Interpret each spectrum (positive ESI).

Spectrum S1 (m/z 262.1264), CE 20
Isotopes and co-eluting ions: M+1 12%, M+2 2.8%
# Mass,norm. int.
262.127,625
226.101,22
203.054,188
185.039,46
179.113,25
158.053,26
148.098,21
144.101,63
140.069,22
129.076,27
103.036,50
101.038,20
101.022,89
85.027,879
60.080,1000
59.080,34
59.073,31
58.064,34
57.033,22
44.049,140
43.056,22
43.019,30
Level 3: CAR 4:1;O2 | C11H19NO6 | [M+H]+. The places of the oxygens and of any double bond are not determined. Observed at 2.3 min.
Annotated peaks: 262.127 = C11H20NO6+ precursor; 203.054 = C8H11O6+; 144.101 = C7H14NO2+; 101.022 = C4H5O3+; 85.027 = C4H5O2+; 60.080 = C3H10N+; 44.049 = C2H6N+

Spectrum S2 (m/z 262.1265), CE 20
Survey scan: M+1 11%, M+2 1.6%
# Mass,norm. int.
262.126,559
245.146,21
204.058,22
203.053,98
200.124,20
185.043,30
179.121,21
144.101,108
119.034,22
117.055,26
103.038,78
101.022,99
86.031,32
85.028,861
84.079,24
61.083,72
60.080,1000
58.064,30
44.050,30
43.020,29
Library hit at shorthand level: CAR 4:1;O2 | C11H19NO6 | [M+H]+. (acylcarnitine). Observed at 2.3 min.
Annotated peaks: 262.126 = C11H20NO6+ precursor; 203.053 = C8H11O6+; 185.043 = C8H9O5+; 144.101 = C7H14NO2+; 103.038 = C4H7O3+; 101.022 = C4H5O3+; 85.028 = C4H5O2+; 60.080 = C3H10N+

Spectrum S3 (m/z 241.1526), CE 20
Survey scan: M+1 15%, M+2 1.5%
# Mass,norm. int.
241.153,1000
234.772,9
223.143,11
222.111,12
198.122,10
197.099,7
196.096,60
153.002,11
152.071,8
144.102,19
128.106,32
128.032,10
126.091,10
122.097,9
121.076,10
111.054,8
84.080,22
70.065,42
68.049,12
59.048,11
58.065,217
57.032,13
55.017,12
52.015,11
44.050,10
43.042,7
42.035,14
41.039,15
Ion formula probably C12H21N2O3+. Observed at 2.3 min.
Annotated peaks: 241.153 = C12H21N2O3+ precursor; 223.143 = C12H19N2O2+; 196.096 = C10H14NO3+; 144.102 = C7H14NO2+; 128.106 = C7H14NO+; 128.032 = C5H6NO3+; 126.091 = C7H12NO+; 121.076 = C7H9N2+; 84.080 = C5H10N+; 70.065 = C4H8N+; 68.049 = C4H6N+; 59.048 = C3H7O+; 58.065 = C3H8N+; 55.017 = C3H3O+; 44.050 = C2H6N+; 41.039 = C3H5+

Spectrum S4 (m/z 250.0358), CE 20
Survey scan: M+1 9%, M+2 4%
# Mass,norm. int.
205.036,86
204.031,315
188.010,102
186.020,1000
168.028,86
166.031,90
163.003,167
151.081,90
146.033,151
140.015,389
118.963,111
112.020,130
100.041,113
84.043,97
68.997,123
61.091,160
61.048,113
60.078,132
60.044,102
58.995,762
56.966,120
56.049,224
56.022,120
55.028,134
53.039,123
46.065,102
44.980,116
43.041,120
Composition C8H12NO6S+; not identified further. Likely class: Carboxylic acids and derivatives. Observed at 2.3 min.
Annotated peaks: 204.031 = C7H10NO4S+; 186.020 = C7H8NO3S+; 168.028 = C7H6NO4+; 140.015 = C6H6NOS+; 112.020 = C5H6NS+; 68.997 = C3HO2+; 60.044 = C2H6NO+; 58.995 = C2H3S+; 56.049 = C3H6N+; 53.039 = C4H5+; 46.065 = C2H8N+; 44.980 = CHS+

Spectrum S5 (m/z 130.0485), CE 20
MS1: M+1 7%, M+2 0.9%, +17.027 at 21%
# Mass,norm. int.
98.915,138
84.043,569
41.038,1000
Composition C5H8NO3+; not identified further. Observed at 2.5 min.
Annotated peaks: 41.038 = C3H5+

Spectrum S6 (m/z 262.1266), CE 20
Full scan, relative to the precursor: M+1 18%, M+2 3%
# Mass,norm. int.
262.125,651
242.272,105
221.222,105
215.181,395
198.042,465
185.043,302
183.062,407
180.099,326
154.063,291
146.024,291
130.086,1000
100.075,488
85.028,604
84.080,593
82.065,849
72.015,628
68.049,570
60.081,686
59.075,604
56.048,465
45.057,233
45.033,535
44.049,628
CAR 4:1;O2, C11H19NO6, [M+H]+; acylcarnitine by its class-specific fragments. Observed at 2.5 min.
Annotated peaks: 262.125 = C11H20NO6+ precursor; 185.043 = C8H9O5+; 130.086 = C6H12NO2+; 100.075 = C5H10NO+; 85.028 = C4H5O2+; 84.080 = C5H10N+; 82.065 = C5H8N+; 68.049 = C4H6N+; 60.081 = C3H10N+; 45.033 = C2H5O+; 44.049 = C2H6N+

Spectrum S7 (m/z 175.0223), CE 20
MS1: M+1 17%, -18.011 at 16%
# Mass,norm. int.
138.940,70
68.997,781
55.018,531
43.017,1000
Composition C6H7O6+; not identified further. Another ion of the same compound would help confirm this. Observed at 2.5 min.
Annotated peaks: 68.997 = C3HO2+; 55.018 = C3H3O+; 43.017 = C2H3O+

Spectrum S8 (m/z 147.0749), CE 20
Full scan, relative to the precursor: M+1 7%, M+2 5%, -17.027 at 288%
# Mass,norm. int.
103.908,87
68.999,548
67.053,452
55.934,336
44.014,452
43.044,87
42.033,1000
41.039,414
Composition C5H11N2O3+; not identified further. Observed at 2.5 min.
Annotated peaks: 44.014 = CH2NO+; 42.033 = C2H4N+; 41.039 = C3H5+

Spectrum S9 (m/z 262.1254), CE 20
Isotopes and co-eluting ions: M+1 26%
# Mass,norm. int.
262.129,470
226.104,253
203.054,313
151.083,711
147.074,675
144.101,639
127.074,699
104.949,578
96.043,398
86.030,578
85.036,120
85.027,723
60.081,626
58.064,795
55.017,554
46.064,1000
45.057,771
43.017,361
[M+H]+ of CAR 4:1;O2, C11H19NO6 (rule-based lipid annotation). Observed at 2.6 min.
Annotated peaks: 262.129 = C11H20NO6+ precursor; 203.054 = C8H11O6+; 144.101 = C7H14NO2+; 127.074 = C7H11O2+; 96.043 = C5H6NO+; 85.027 = C4H5O2+; 60.081 = C3H10N+; 58.064 = C3H8N+; 55.017 = C3H3O+; 46.064 = C2H8N+; 43.017 = C2H3O+

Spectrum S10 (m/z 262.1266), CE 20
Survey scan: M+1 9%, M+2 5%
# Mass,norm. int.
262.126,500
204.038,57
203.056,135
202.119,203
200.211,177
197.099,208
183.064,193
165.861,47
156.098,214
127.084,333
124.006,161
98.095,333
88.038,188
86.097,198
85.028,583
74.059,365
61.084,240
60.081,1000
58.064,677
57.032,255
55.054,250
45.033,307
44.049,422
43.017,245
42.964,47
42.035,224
[M+H]+ of CAR 4:1;O2, C11H19NO6 (rule-based lipid annotation). Observed at 2.6 min.
Annotated peaks: 262.126 = C11H20NO6+ precursor; 183.064 = C9H11O4+; 98.095 = C6H12N+; 86.097 = C5H12N+; 85.028 = C4H5O2+; 74.059 = C3H8NO+; 60.081 = C3H10N+; 58.064 = C3H8N+; 57.032 = C3H5O+; 55.054 = C4H7+; 45.033 = C2H5O+; 44.049 = C2H6N+; 43.017 = C2H3O+

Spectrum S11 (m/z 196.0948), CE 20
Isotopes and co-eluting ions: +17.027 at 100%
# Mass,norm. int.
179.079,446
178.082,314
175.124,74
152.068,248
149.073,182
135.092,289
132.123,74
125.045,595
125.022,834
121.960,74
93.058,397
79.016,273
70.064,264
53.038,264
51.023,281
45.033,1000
Composition C10H14NO3+; not identified further. Observed at 2.6 min.
Annotated peaks: 125.022 = C6H5O3+; 79.016 = C5H3O+; 70.064 = C4H8N+; 53.038 = C4H5+; 51.023 = C4H3+; 45.033 = C2H5O+

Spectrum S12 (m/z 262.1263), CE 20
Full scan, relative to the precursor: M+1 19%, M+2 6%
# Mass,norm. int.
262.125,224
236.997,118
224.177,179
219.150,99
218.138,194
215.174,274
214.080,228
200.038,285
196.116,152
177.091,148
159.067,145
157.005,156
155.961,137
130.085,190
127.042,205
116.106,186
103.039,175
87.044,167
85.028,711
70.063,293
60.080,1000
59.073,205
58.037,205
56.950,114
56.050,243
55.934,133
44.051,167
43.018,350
Lipid: CAR 4:1;O2 (C11H19NO6, [M+H]+). Observed at 2.6 min.
Annotated peaks: 262.125 = C11H20NO6+ precursor; 218.138 = C10H20NO4+; 196.116 = C7H18NO5+; 159.067 = C10H9NO+•; 130.085 = C6H12NO2+; 127.042 = C9H5N+•; 116.106 = C6H14NO+; 103.039 = C4H7O3+; 87.044 = C4H7O2+; 85.028 = C4H5O2+; 60.080 = C3H10N+; 56.050 = C3H6N+; 43.018 = C2H3O+

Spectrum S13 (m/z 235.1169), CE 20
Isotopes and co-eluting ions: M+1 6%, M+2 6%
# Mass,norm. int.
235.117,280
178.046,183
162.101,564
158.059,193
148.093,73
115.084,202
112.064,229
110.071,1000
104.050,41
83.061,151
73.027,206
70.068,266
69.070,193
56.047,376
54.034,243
Best structure, with high confidence: Cyclo(his-pro), O=C1C(Cc2cnc[nH]2)N=C(O)C2CCCN12 (C11H14N4O2, [M+H]+). Likely class: Carboxylic acids and derivatives. Observed at 2.6 min.
Structure candidates for C11H14N4O2 [M+H]+, most likely first: Cyclo(his-pro), O=C1C(Cc2cnc[nH]2)N=C(O)C2CCCN12 1.00; other 0.00
Annotated peaks: 235.117 = C11H15N4O2+ precursor; 162.101 = C9H12N3+; 158.059 = C10H8NO+; 110.071 = C5H8N3+ histidine immonium; 104.050 = C7H6N+; 73.027 = C3H5O2+; 69.070 = C5H9+; 54.034 = C3H4N+

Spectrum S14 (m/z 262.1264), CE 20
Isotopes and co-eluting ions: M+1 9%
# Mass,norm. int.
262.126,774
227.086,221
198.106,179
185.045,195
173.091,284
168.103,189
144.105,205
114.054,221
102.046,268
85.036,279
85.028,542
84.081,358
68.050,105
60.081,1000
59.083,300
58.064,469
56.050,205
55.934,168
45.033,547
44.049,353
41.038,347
Lipid: CAR 4:1;O2 (C11H19NO6, [M+H]+). Observed at 2.6 min.
Annotated peaks: 262.126 = C11H20NO6+ precursor; 114.054 = C5H8NO2+; 102.046 = C8H6+•; 85.028 = C4H5O2+; 84.081 = C5H10N+; 68.050 = C4H6N+; 60.081 = C3H10N+; 56.050 = C3H6N+; 45.033 = C2H5O+; 44.049 = C2H6N+; 41.038 = C3H5+

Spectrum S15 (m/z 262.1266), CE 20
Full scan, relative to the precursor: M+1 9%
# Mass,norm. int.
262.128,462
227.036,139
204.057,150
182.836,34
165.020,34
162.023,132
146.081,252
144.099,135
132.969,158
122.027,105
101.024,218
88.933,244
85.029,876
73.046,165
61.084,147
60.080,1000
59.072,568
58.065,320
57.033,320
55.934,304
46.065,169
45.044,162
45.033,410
Fragments are those of a acylcarnitine. Mass fits CAR 4:1;O2, C11H19NO6, as [M+H]+. Only the carbons, unsaturation and extra oxygens of the chain are known. Observed at 2.6 min.
Annotated peaks: 262.128 = C11H20NO6+ precursor; 146.081 = C6H12NO3+; 85.029 = C4H5O2+; 60.080 = C3H10N+; 58.065 = C3H8N+; 57.033 = C3H5O+; 46.065 = C2H8N+; 45.033 = C2H5O+

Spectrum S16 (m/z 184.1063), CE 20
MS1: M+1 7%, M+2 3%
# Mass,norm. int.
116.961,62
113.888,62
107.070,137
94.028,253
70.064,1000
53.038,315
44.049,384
Composition C8H14N3O2+; not identified further. Observed at 2.6 min.
Annotated peaks: 94.028 = C5H4NO+; 70.064 = C4H8N+; 53.038 = C4H5+; 44.049 = C2H6N+

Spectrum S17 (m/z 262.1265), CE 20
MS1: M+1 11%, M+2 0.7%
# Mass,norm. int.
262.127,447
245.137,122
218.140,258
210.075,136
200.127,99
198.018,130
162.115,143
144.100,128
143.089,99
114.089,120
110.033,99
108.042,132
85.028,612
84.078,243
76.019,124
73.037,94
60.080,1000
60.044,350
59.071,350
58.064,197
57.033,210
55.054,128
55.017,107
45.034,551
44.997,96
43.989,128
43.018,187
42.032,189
[M+H]+ of CAR 4:1;O2, C11H19NO6 (rule-based lipid annotation). Observed at 2.7 min.
Annotated peaks: 262.127 = C11H20NO6+ precursor; 210.075 = C10H12NO4+; 200.127 = C10H18NO3+; 144.100 = C7H14NO2+; 85.028 = C4H5O2+; 60.080 = C3H10N+; 60.044 = C2H6NO+; 58.064 = C3H8N+; 57.033 = C3H5O+; 55.054 = C4H7+; 55.017 = C3H3O+; 45.034 = C2H5O+; 44.997 = CHO2+; 43.018 = C2H3O+

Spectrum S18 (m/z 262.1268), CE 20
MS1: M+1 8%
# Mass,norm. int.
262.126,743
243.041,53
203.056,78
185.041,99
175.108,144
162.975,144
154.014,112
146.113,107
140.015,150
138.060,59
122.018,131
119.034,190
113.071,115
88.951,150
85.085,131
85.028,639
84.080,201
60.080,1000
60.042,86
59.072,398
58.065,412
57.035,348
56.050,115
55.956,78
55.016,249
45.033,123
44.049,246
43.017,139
Fragments are those of a acylcarnitine. Mass fits CAR 4:1;O2, C11H19NO6, as [M+H]+. Observed at 2.7 min.
Annotated peaks: 262.126 = C11H20NO6+ precursor; 85.028 = C4H5O2+; 84.080 = C5H10N+; 60.080 = C3H10N+; 58.065 = C3H8N+; 56.050 = C3H6N+; 45.033 = C2H5O+; 44.049 = C2H6N+; 43.017 = C2H3O+

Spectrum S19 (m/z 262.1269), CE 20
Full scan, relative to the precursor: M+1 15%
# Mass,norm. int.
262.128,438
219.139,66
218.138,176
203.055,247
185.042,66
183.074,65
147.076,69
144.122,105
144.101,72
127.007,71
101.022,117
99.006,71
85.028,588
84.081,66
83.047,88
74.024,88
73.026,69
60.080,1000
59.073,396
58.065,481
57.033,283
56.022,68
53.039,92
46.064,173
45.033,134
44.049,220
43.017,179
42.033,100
Lipid: CAR 4:1;O2 (C11H19NO6, [M+H]+). Observed at 2.7 min.
Annotated peaks: 262.128 = C11H20NO6+ precursor; 218.138 = C10H20NO4+; 144.101 = C7H14NO2+; 85.028 = C4H5O2+; 60.080 = C3H10N+; 58.065 = C3H8N+; 57.033 = C3H5O+; 46.064 = C2H8N+; 45.033 = C2H5O+; 44.049 = C2H6N+; 43.017 = C2H3O+; 42.033 = C2H4N+

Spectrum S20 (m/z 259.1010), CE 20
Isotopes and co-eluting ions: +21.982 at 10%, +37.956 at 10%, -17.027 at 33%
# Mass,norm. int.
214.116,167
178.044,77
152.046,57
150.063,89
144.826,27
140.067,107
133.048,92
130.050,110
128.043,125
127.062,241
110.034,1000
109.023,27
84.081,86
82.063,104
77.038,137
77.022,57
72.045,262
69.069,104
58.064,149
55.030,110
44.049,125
Best structure, with high confidence: Acadesine, NC(=O)c1ncn(C2OC(CO)C(O)C2O)c1N (C9H14N4O5, [M+H]+). Observed at 2.7 min.
Structure candidates for C9H14N4O5 [M+H]+, most likely first: Acadesine, NC(=O)c1ncn(C2OC(CO)C(O)C2O)c1N 0.93; other 0.07
Annotated peaks: 178.044 = C4H8N3O5+; 140.067 = C5H8N4O+•; 133.048 = C5H9O4+ (piece *C1OC(CO)C(O)C1O); 130.050 = C5H8NO3+; 110.034 = C4H4N3O+; 84.081 = C5H10N+; 77.038 = C6H5+; 77.022 = C2H5O3+; 72.045 = C3H6NO+; 69.069 = C5H9+; 58.064 = C3H8N+; 55.030 = C2H3N2+; 44.049 = C2H6N+

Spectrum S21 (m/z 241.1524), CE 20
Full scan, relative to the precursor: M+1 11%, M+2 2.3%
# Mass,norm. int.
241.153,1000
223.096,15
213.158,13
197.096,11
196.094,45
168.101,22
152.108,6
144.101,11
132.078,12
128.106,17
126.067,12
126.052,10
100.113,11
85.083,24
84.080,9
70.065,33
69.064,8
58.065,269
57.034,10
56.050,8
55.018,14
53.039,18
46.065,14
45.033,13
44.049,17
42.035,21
Composition C12H21N2O3+; not identified further. Likely class: Carboxylic acids and derivatives. Observed at 2.7 min.
Structure candidates, most likely first: N,N-dimethyl-prolyl-proline, C[N+]1(C)CCCC1C(=O)N1CCCC1C(=O)O as [M]+ 0.30; CN(C)CCC=CC(=O)N1CCCC1C(=O)O as [M+H]+ (in silico) 0.03; other 0.67
Annotated peaks: 241.153 = C12H21N2O3+ precursor; 213.158 = C11H21N2O2+; 196.094 = C10H14NO3+; 168.101 = C9H14NO2+; 144.101 = C7H14NO2+; 128.106 = C7H14NO+; 70.065 = C4H8N+; 58.065 = C3H8N+; 55.018 = C3H3O+; 53.039 = C4H5+; 46.065 = C2H8N+; 45.033 = C2H5O+; 44.049 = C2H6N+

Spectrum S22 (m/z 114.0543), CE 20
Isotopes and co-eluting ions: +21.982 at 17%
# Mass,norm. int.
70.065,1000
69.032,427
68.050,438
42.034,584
Composition C5H8NO2+; not identified further. Observed at 2.8 min.
Structure candidates for C5H7NO2 [M+H]+, most likely first: 3,4-Dihydro-2H-pyrrole-5-carboxylic acid, O=C(O)C1=NCCC1 0.17; other 0.83
Annotated peaks: 70.065 = C4H8N+; 69.032 = C4H5O+; 42.034 = C2H4N+

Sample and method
Species: Homo sapiens
Instrument: Bruker TIMS tof MS
Study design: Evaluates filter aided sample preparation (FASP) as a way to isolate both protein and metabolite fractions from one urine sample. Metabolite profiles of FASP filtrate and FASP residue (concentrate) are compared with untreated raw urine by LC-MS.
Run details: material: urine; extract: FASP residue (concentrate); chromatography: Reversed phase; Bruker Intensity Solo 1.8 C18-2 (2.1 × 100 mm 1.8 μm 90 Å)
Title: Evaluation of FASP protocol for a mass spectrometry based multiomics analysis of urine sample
